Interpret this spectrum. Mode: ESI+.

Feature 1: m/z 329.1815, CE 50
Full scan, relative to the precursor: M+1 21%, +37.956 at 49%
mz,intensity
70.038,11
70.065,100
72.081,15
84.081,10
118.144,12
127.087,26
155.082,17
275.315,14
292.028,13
C14H25N4O5+; most likely C14H24N4O5 as [M+H]+. No structure assigned. It comes off at 461 s.
Fragment ions: 70.065 C4H8N+; 72.081 C4H10N+; 84.081 C5H10N+; 127.087 C6H11N2O+; 155.082 C7H11N2O2+ (loss of C7H14N2O3)

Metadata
Sample origin: Escherichia coli
Acquired on: Thermo Orbitrap Exploris 240
Dose: 4x MIC
Strain: clinical isolate
Material: culture supernatant
Time: 4 h
Title: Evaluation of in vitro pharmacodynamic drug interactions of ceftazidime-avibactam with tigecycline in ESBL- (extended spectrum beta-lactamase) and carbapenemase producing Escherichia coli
